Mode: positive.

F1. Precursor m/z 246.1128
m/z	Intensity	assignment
200.1071	100	C13H14NO+
128.0617	83	C10H8+•
143.0853	53	C11H11+
127.0553	24	C10H7+
172.0893	23	C12H12O+•
156.0773	18
173.0969	16	C12H13O+
171.0853	13
246.1138	12	C14H16NO3+ (precursor)
117.0620	12
144.0850	12
91.0508	12
172.1063	10
157.0842	9
129.0708	9	C10H9+
155.0858	8	C12H11+
130.0600	6
115.0562	6
141.0703	5	C11H9+
131.0775	5
171.0754	4
157.0971	4
154.0699	4
116.0564	4
218.1190	3
Call: The ion is C14H16NO3+. Confidence 1.00. Eluted at 16.8 min.

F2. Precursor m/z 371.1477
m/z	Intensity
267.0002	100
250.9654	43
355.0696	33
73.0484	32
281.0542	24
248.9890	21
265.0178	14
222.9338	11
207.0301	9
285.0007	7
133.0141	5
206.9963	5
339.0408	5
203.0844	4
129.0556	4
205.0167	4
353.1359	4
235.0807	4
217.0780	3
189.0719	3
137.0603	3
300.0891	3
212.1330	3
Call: Not annotated. Eluted at 16.5 min.

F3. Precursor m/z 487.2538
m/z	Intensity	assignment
263.1388	100	C14H19N2O3+
70.0679	26
197.1325	6	C15H17+
225.1232	5	C11H17N2O3+
322.1700	3
Call: The ion is C25H35N4O6+. Confidence 0.98. Eluted at 16.6 min.

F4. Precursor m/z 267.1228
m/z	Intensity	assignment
177.0547	100	C10H9O3+
145.0255	58
117.0330	30	C8H5O+
89.0398	27	C7H5+
149.0570	27
195.0596	16
267.1232	13	C14H19O5+ (precursor)
73.0661	10
116.0564	6
221.1287	6
136.0372	5
91.0526	4
80.0554	3
63.0268	3
Call: Ion C14H19O5+, likely [M+H]+ of C14H18O5; structure open. Likely class: Cinnamic acids and derivatives. Confidence 0.96. Eluted at 16.4 min.
Ranked candidates for C14H18O5 [M+H]+: 0.12 COc1cc(C=CC(=O)OC(C)C(C)O)ccc1O; 0.88 something else

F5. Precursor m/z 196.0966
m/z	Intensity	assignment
132.0809	100	C9H10N+
117.0579	53	C8H7N+•
122.0971	37	C8H12N+
150.0916	30	C9H12NO+
80.0507	25	C5H6N+
68.0518	21
55.0573	15
107.0736	12	C7H9N+•
131.0740	9
130.0655	8	C9H8N+
168.1013	7	C9H14NO2+
106.0647	7	C7H8N+
96.0451	7	C5H6NO+
94.0649	5	C6H8N+
90.0486	5
53.0420	4
108.0465	4
89.0375	4
105.0690	4
79.0538	4
92.0518	3
94.0290	3
Call: Ion C10H14NO3+, likely [M+H]+ of C10H13NO3; structure open. Confidence 0.98. Eluted at 16.3 min.

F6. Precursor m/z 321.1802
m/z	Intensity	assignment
120.0800	100	C8H10N+
86.0968	42	C5H12N+
166.0846	17
128.1095	14
162.0902	11
103.0519	7
133.9944	6
132.1015	5	C6H14NO2+
Call: Ion C17H25N2O4+, likely [M+H]+ of C17H24N2O4; structure open. Confidence 0.98. Eluted at 16.4 min.
Ranked candidates for C17H24N2O4 [M+H]+: 0.45 CC(=O)NC(Cc1ccccc1)C(=O)NC(CC(C)C)C(=O)O; 0.09 CC(=O)NC(CC(C)C)C(=O)NC(Cc1ccccc1)C(=O)O; 0.46 something else

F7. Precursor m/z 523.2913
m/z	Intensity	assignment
263.1389	100	C14H19N2O3+
70.0660	17	C4H8N+
120.0808	13	C8H10N+
263.1016	7	C13H15N2O4+
330.2034	6	C15H28N3O5+
505.1723	6
233.1655	5	C14H21N2O+
376.2235	4	C20H30N3O4+
167.0582	4
505.2134	4
351.1094	3
333.1720	3
Call: Ion C29H39N4O5+, likely [M+H]+ of C29H38N4O5; structure open. Confidence 0.94. Eluted at 16.6 min.
Ranked candidates for C29H38N4O5 [M+H]+: 0.05 CCC(C)C(NC(=O)C(N)Cc1ccccc1)C(=O)N1CCCC1C(=O)NC(Cc1ccccc1)C(=O)O (in silico); 0.05 CC(C)CC(N)C(=O)NC(Cc1ccccc1)C(=O)N1CCCC1C(=O)NC(Cc1ccccc1)C(=O)O (in silico); 0.03 CC(C)CC(NC(=O)C(N)Cc1ccccc1)C(=O)N1CCCC1C(=O)NC(Cc1ccccc1)C(=O)O (in silico); 0.87 something else

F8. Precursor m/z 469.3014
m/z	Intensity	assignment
86.0967	100	C5H12N+
310.2158	60	C21H28NO+
197.1275	54	C10H17N2O2+
338.1983	43	C18H28NO5+
245.1856	41	C12H25N2O3+
451.2760	28
129.0642	24
132.1018	14	C6H14NO2+
451.1612	12
451.2002	12
225.1271	11	C16H17O+
338.2137	10	C22H28NO2+
338.2226	10	C21H28N3O+
84.0499	9
69.0707	6	C5H9+
136.0750	4	C8H10NO+
433.1815	4
Call: The ion is C23H41N4O6+. Confidence 0.95. Eluted at 16.6 min.

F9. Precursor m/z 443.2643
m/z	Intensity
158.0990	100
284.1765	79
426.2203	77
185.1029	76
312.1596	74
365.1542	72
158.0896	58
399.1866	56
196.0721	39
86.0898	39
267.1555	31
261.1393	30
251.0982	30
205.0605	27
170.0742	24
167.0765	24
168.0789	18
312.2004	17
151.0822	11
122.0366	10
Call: No confident match or formula. Eluted at 16.5 min.

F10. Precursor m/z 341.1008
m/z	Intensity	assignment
291.0650	100	C18H11O4+
235.0767	34	C16H11O2+
263.0688	29	C17H11O3+
220.0518	27	C15H8O2+•
192.0577	19	C14H8O+•
323.0916	14	C19H15O5+
248.0465	11
163.0518	8
265.0502	6	C16H9O4+
237.0576	6
276.0413	5
280.0784	5
164.0618	4
152.0625	3
Call: Ion C19H17O6+, likely [M+H]+ of C19H16O6; structure open. Confidence 0.95. Eluted at 16.4 min.

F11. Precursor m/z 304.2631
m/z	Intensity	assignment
304.2636	100	C20H34NO+ (precursor)
146.0966	22	C10H12N+
160.1127	11	C11H14N+
161.1200	9	C11H15N+•
286.2523	8	C20H32N+
174.1282	6	C12H16N+
131.0735	4	C9H9N+•
145.0891	4	C10H11N+•
270.2224	3	C19H28N+
130.0664	2	C9H8N+
202.1599	2	C14H20N+
144.0801	1	C10H10N+
147.1027	1
158.0950	1
230.1861	1
289.2350	1
Call: Ion C20H34NO+, likely [M+H]+ of C20H33NO; structure open. Confidence 0.88. Eluted at 16.7 min.

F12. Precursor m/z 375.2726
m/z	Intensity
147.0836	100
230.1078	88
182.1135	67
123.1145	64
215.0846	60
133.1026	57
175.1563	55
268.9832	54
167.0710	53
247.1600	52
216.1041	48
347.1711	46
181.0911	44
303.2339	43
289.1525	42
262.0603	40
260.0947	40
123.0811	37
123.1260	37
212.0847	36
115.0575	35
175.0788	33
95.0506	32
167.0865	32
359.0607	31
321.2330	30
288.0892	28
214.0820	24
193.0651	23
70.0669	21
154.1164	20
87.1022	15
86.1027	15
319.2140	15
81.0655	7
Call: Not annotated. Eluted at 16.4 min.

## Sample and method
Source given for the study: vinegar
Instrument: Agilent 5977B,  TripleTOF5600
Sample metadata: material: commercial vinegar
Dataset: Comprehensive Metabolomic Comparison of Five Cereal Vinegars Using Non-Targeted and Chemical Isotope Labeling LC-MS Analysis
